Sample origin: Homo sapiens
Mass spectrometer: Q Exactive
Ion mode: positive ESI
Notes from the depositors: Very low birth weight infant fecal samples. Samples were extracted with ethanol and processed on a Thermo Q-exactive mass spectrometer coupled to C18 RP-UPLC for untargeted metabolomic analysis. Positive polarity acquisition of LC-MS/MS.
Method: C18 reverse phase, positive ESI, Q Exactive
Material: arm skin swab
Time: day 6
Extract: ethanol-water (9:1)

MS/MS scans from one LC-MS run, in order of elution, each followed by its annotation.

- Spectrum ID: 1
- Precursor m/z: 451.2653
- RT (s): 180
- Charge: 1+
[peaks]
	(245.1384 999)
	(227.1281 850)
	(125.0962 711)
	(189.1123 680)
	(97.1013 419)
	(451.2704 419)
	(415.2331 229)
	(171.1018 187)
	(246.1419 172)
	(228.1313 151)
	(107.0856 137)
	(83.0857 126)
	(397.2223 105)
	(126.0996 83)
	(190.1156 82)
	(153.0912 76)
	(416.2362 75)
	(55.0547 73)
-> Composition C20H39N2O9+; not identified further. Another ion of the same compound would help confirm this. Confidence 0.97.
Annotated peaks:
- m/z 55.0547 C4H7+
- m/z 83.0857 C6H11+
- m/z 97.1013 C7H13+
- m/z 107.0856 C8H11+
- m/z 125.0962 C8H13O+
- m/z 153.0912 C9H13O2+
- m/z 171.1018 C9H15O3+
- m/z 189.1123 C9H17O4+
- m/z 227.1281 C12H19O4+
- m/z 245.1384 C12H21O5+
- m/z 451.2704 C20H39N2O9+ precursor

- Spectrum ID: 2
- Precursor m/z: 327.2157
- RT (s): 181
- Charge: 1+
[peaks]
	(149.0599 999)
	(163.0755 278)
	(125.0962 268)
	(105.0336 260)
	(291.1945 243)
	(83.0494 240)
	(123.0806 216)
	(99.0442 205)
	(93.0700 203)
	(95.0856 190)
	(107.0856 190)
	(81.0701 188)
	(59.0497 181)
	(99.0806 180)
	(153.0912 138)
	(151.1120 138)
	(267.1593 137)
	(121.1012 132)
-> Ion C18H31O5+, likely [M+H]+ of C18H30O5; structure open. Confidence 0.96.
Annotated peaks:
- m/z 59.0497 C3H7O+
- m/z 81.0701 C6H9+
- m/z 83.0494 C5H7O+
- m/z 93.0700 C7H9+
- m/z 95.0856 C7H11+
- m/z 99.0442 C5H7O2+
- m/z 99.0806 C6H11O+
- m/z 105.0336 C7H5O+
- m/z 107.0856 C8H11+
- m/z 121.1012 C9H13+
- m/z 123.0806 C8H11O+
- m/z 125.0962 C8H13O+
- m/z 149.0599 C9H9O2+
- m/z 151.1120 C10H15O+
- m/z 153.0912 C9H13O2+
- m/z 163.0755 C10H11O2+
- m/z 267.1593 C15H23O4+ (loss of C3H8O)
- m/z 291.1945 C18H27O3+ (loss of 2 H2O)

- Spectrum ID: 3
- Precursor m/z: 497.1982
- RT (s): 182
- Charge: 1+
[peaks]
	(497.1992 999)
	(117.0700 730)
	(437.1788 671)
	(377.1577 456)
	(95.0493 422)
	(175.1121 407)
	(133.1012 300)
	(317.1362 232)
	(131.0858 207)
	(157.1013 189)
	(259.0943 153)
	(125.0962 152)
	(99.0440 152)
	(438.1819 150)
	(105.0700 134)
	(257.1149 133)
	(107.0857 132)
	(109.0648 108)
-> Ion C22H34NaO11+, likely [M+Na]+ of C22H34O11; structure open. Confidence 0.98.
Annotated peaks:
- m/z 95.0493 C6H7O+
- m/z 99.0440 C5H7O2+
- m/z 105.0700 C8H9+
- m/z 107.0857 C8H11+
- m/z 109.0648 C7H9O+
- m/z 117.0700 C9H9+
- m/z 125.0962 C8H13O+
- m/z 131.0858 C10H11+
- m/z 133.1012 C10H13+
- m/z 157.1013 C12H13+
- m/z 175.1121 C12H15O+
- m/z 257.1149 C14H18NaO3+
- m/z 259.0943 C13H16NaO4+
- m/z 317.1362 C16H22NaO5+
- m/z 377.1577 C18H26NaO7+
- m/z 437.1788 C20H30NaO9+ (loss of C2H4O2)
- m/z 497.1992 C22H34NaO11+ precursor

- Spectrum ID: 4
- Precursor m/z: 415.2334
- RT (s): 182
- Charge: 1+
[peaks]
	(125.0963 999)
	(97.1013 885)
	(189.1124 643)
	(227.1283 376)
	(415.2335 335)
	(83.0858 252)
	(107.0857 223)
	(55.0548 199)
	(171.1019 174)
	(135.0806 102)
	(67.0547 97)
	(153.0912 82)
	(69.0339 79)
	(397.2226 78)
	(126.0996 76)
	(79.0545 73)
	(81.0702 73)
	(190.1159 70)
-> Composition C21H35O8+; not identified further. Confidence 0.94.
Annotated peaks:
- m/z 55.0548 C4H7+
- m/z 67.0547 C5H7+
- m/z 69.0339 C4H5O+
- m/z 79.0545 C6H7+
- m/z 81.0702 C6H9+
- m/z 83.0858 C6H11+
- m/z 97.1013 C7H13+
- m/z 107.0857 C8H11+
- m/z 125.0963 C8H13O+
- m/z 135.0806 C9H11O+
- m/z 153.0912 C9H13O2+
- m/z 171.1019 C9H15O3+
- m/z 189.1124 C9H17O4+
- m/z 227.1283 C12H19O4+
- m/z 397.2226 C21H33O7+ (loss of H2O)
- m/z 415.2335 C21H35O8+ precursor

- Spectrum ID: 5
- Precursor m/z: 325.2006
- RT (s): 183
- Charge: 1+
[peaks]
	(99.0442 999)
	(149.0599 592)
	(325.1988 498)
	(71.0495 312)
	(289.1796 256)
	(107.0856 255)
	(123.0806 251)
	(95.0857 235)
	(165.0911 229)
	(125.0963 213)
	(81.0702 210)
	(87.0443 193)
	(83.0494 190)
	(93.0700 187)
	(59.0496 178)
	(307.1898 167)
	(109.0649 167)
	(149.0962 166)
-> Ion C18H29O5+, likely [M+H]+ of C18H28O5; structure open. Confidence 0.97.
Annotated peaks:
- m/z 59.0496 C3H7O+
- m/z 71.0495 C4H7O+
- m/z 81.0702 C6H9+
- m/z 83.0494 C5H7O+
- m/z 87.0443 C4H7O2+
- m/z 93.0700 C7H9+
- m/z 95.0857 C7H11+
- m/z 99.0442 C5H7O2+
- m/z 107.0856 C8H11+
- m/z 109.0649 C7H9O+
- m/z 123.0806 C8H11O+
- m/z 125.0963 C8H13O+
- m/z 149.0599 C9H9O2+
- m/z 149.0962 C10H13O+
- m/z 165.0911 C10H13O2+
- m/z 289.1796 C18H25O3+ (loss of 2 H2O)
- m/z 307.1898 C18H27O4+ (loss of H2O)
- m/z 325.1988 C18H29O5+ precursor
Ranked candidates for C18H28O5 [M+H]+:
- 2-[2-[2-(2-methylbutoxy)ethoxy]ethoxy]ethyl benzoate, CCC(C)COCCOCCOCCOC(=O)c1ccccc1 (10%)
- 2-[2-(2-pentoxyethoxy)ethoxy]ethyl benzoate, CCCCCOCCOCCOCCOC(=O)c1ccccc1 (4%)
- not listed (86%)

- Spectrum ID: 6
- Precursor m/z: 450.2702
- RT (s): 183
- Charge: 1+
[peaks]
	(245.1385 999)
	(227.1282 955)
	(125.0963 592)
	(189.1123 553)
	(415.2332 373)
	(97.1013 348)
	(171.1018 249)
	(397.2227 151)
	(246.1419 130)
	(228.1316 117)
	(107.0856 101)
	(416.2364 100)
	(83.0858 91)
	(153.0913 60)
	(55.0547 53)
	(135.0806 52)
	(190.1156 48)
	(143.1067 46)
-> Ion formula probably C21H40NO9+.
Annotated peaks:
- m/z 55.0547 C4H7+
- m/z 83.0858 C6H11+
- m/z 97.1013 C7H13+
- m/z 107.0856 C8H11+
- m/z 125.0963 C8H13O+
- m/z 135.0806 C9H11O+
- m/z 143.1067 C8H15O2+
- m/z 153.0913 C9H13O2+
- m/z 171.1018 C9H15O3+
- m/z 189.1123 C9H17O4+
- m/z 227.1282 C12H19O4+
- m/z 245.1385 C12H21O5+
- m/z 397.2227 C21H33O7+ (loss of 2 H2O + NH3)
- m/z 415.2332 C21H35O8+ (loss of H2O + NH3)

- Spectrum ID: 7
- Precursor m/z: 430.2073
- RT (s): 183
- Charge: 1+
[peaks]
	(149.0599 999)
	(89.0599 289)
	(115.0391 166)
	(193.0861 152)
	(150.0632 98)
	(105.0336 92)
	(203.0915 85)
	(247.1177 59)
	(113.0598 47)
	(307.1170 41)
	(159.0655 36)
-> Ion C20H32NO9+, likely [M+NH4]+ of C20H28O9; structure open. Confidence 0.96.
Annotated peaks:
- m/z 89.0599 C4H9O2+
- m/z 105.0336 C7H5O+
- m/z 113.0598 C6H9O2+
- m/z 115.0391 C5H7O3+
- m/z 149.0599 C9H9O2+
- m/z 193.0861 C11H13O3+
- m/z 203.0915 C9H15O5+
- m/z 247.1177 C11H19O6+
Ranked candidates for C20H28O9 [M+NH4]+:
- O=C(CCCC(=O)OCCOCCOC(=O)c1ccccc1)OCCOCCO (in silico) (12%)
- not listed (88%)

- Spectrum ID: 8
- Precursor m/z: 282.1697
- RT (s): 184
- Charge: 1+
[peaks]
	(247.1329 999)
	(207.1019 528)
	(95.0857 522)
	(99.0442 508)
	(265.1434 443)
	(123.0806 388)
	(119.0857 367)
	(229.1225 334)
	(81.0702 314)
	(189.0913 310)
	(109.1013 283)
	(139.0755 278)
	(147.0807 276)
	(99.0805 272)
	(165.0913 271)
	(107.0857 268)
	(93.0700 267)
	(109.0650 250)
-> Ion C15H24NO4+, likely [M+NH4]+ of C15H20O4; structure open. Confidence 0.99.
Annotated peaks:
- m/z 81.0702 C6H9+
- m/z 93.0700 C7H9+
- m/z 95.0857 C7H11+
- m/z 99.0442 C5H7O2+
- m/z 99.0805 C6H11O+
- m/z 107.0857 C8H11+
- m/z 109.0650 C7H9O+
- m/z 109.1013 C8H13+
- m/z 119.0857 C9H11+
- m/z 123.0806 C8H11O+
- m/z 139.0755 C8H11O2+
- m/z 147.0807 C10H11O+
- m/z 165.0913 C10H13O2+
- m/z 189.0913 C12H13O2+ (loss of C3H11NO2)
- m/z 207.1019 C12H15O3+ (loss of C3H9NO)
- m/z 229.1225 C15H17O2+ (loss of 2 H2O + NH3)
- m/z 247.1329 C15H19O3+ (loss of H2O + NH3)
- m/z 265.1434 C15H21O4+ (loss of NH3)

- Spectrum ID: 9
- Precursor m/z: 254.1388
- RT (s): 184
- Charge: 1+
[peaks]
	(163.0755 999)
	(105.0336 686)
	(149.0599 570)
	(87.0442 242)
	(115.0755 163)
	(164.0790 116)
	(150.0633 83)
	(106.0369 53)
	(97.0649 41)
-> Ion C13H20NO4+, likely [M+NH4]+ of C13H16O4; structure open. Confidence 0.97.
Annotated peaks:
- m/z 87.0442 C4H7O2+
- m/z 97.0649 C6H9O+
- m/z 105.0336 C7H5O+
- m/z 115.0755 C6H11O2+
- m/z 149.0599 C9H9O2+
- m/z 163.0755 C10H11O2+ (loss of C3H9NO2)

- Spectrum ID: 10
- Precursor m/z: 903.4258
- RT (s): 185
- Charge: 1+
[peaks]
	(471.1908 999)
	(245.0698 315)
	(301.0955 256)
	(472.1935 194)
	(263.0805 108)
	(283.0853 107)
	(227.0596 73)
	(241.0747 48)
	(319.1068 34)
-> No confident match or formula.

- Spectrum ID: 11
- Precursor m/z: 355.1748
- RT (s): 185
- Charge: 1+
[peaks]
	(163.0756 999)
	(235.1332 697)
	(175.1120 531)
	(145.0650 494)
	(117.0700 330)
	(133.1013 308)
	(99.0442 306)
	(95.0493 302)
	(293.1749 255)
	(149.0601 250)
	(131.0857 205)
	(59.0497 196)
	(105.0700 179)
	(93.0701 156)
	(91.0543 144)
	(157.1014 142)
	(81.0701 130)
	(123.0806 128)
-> Ion C18H27O7+, likely [M+H]+ of C18H26O7; structure open. Confidence 0.93.
Annotated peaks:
- m/z 59.0497 C3H7O+
- m/z 81.0701 C6H9+
- m/z 91.0543 C7H7+
- m/z 93.0701 C7H9+
- m/z 95.0493 C6H7O+
- m/z 99.0442 C5H7O2+
- m/z 105.0700 C8H9+
- m/z 117.0700 C9H9+
- m/z 123.0806 C8H11O+
- m/z 131.0857 C10H11+
- m/z 133.1013 C10H13+
- m/z 145.0650 C10H9O+
- m/z 149.0601 C9H9O2+
- m/z 157.1014 C12H13+
- m/z 163.0756 C10H11O2+
- m/z 175.1120 C12H15O+
- m/z 235.1332 C14H19O3+
- m/z 293.1749 C17H25O4+ (loss of CH2O3)

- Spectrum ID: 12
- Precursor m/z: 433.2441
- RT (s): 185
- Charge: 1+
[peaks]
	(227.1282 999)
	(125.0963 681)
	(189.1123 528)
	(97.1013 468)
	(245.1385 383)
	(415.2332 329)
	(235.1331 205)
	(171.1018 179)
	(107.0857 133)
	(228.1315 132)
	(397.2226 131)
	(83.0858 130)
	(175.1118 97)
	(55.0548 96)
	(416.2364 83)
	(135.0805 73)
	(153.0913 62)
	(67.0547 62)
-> Ion formula probably C21H37O9+.
Annotated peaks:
- m/z 55.0548 C4H7+
- m/z 67.0547 C5H7+
- m/z 83.0858 C6H11+
- m/z 97.1013 C7H13+
- m/z 107.0857 C8H11+
- m/z 125.0963 C8H13O+
- m/z 135.0805 C9H11O+
- m/z 153.0913 C9H13O2+
- m/z 171.1018 C9H15O3+
- m/z 175.1118 C12H15O+
- m/z 189.1123 C9H17O4+
- m/z 227.1282 C12H19O4+
- m/z 235.1331 C14H19O3+
- m/z 245.1385 C12H21O5+
- m/z 397.2226 C21H33O7+ (loss of 2 H2O)
- m/z 415.2332 C21H35O8+ (loss of H2O)
